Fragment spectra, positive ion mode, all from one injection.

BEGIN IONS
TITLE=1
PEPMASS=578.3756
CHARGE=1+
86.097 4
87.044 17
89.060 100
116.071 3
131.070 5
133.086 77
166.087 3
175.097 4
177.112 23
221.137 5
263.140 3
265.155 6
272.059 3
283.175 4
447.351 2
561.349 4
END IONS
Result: Likely formula C25H52O13 ([M+NH4]+, ion C25H56NO13+). Likely class: Organooxygen compounds. RT = 155 s.
Ranked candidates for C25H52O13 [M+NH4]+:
0.30 COCCOCCOCCOCCOCCOCCOCCOCCOCCOCCOCCOCCO
0.13 CC(O)COCCOCCOCCOCCOCCOCCOCCOCCOCCOCCOCCO
0.04 OCCCOCCOCCOCCOCCOCCOCCOCCOCCOCCOCCOCCO (in silico)
0.53 not listed

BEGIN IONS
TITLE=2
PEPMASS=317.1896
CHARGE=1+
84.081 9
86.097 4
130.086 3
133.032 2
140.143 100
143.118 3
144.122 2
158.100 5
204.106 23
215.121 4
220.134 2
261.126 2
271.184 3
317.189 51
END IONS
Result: Likely formula C15H28N2O3S ([M+H]+, ion C15H29N2O3S+). Likely class: Carboxylic acids and derivatives. RT = 160 s

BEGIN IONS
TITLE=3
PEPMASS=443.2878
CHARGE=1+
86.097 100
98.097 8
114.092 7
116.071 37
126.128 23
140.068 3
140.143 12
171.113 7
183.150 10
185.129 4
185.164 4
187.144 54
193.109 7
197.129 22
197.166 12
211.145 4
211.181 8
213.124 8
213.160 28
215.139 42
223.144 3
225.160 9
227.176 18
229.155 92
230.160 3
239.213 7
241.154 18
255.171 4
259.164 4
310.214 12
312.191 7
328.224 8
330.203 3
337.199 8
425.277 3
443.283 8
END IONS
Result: Likely formula C21H38N4O6 ([M+H]+, ion C21H39N4O6+). RT = 151 s

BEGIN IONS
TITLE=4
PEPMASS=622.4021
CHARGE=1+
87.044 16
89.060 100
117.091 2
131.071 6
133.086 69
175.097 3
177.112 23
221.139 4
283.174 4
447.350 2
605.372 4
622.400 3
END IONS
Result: Likely formula C27H56O14 ([M+NH4]+, ion C27H60NO14+). Likely class: Organooxygen compounds. RT = 159 s.
Ranked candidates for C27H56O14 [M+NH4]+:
0.30 COCCOCCOCCOCCOCCOCCOCCOCCOCCOCCOCCOCCOCCO
0.04 CC(O)COCCOCCOCCOCCOCCOCCOCCOCCOCCOCCOCCOCCO (in silico)
0.66 not listed

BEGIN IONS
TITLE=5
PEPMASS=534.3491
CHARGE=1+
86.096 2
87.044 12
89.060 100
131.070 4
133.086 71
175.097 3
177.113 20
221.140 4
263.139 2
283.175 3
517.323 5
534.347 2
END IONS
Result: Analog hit: undecaethylene glycol | OCCOCCOCCOCCOCCOCCOCCOCCOCCOCCOCCO | [M+NH4]+ | delta +14.0157 | +CH2. 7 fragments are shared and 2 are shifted. So [M+NH4]+ of C23H48O12. Reads as one more CH2 (methylated form or homolog). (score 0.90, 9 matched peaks). RT = 150 s

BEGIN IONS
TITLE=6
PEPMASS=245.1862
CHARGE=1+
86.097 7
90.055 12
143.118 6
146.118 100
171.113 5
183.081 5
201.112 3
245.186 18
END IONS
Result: Likely formula C12H24N2O3 ([M+H]+, ion C12H25N2O3+). Likely class: Carboxylic acids and derivatives. RT = 152 s.
Ranked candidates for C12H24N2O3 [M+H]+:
0.19 CC(C)COC(=O)C(C)NC(=O)C(N)C(C)C
0.13 CCCCOC(=O)C(C)NC(=O)C(N)C(C)C (in silico)
0.68 not listed

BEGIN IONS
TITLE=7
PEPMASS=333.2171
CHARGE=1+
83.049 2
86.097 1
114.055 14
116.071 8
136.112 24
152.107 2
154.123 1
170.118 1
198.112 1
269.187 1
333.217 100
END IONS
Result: Composition C19H29N2O3+; not identified further. RT = 150 s

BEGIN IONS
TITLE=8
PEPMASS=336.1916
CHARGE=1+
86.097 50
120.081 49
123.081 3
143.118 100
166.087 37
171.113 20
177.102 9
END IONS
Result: Likely formula C17H25N3O4 ([M+H]+, ion C17H26N3O4+). RT = 154 s.
Ranked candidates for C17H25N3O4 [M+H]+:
0.20 Gly-Leu-Phe, CC(C)CC(NC(=O)CN)C(=O)NC(Cc1ccccc1)C(=O)O
0.05 Leu-Gly-Phe, CC(C)CC(N)C(=O)NCC(=O)NC(Cc1ccccc1)C(=O)O
0.04 Val-Ala-Phe, CC(NC(=O)C(N)C(C)C)C(=O)NC(Cc1ccccc1)C(=O)O
0.71 not listed

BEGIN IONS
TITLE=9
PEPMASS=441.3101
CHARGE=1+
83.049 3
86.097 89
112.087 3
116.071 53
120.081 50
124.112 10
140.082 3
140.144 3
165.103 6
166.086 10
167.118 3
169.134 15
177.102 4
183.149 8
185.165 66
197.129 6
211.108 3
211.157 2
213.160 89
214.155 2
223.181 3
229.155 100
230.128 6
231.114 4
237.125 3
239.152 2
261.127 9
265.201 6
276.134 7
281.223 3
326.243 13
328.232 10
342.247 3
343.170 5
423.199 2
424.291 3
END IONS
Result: Likely formula C22H40N4O5 ([M+H]+, ion C22H41N4O5+). RT = 158 s

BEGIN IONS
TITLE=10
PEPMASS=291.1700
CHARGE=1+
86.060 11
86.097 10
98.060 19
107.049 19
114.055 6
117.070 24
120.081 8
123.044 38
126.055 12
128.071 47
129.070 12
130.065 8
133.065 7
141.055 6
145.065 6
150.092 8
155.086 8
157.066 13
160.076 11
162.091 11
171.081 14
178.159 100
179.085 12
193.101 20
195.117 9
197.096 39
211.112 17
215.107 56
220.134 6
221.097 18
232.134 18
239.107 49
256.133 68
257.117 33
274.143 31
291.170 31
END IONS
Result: Best ion formula, uncertain: C16H23N2O3+. RT = 156 s

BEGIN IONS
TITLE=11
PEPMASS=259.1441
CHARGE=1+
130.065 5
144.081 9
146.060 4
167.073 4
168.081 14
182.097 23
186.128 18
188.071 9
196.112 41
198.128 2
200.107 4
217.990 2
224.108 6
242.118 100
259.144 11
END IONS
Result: Composition C15H19N2O2+; not identified further. RT = 155 s

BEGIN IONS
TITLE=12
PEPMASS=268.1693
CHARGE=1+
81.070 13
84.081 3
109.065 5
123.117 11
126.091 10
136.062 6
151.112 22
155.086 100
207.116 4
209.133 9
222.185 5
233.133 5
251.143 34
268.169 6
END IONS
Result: Composition C18H22NO+; not identified further. RT = 157 s

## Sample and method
Species: Amycolatopsis
MS platform: Q-Exactive
Study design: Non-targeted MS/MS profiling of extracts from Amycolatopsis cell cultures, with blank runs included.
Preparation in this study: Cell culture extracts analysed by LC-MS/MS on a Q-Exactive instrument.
Material: cell culture extract
Method: Q-Exactive LC-MS/MS
Data set: Amycolatopsis Extracts
Tags: Amycolatopsis, LC-MS/MS, extracts
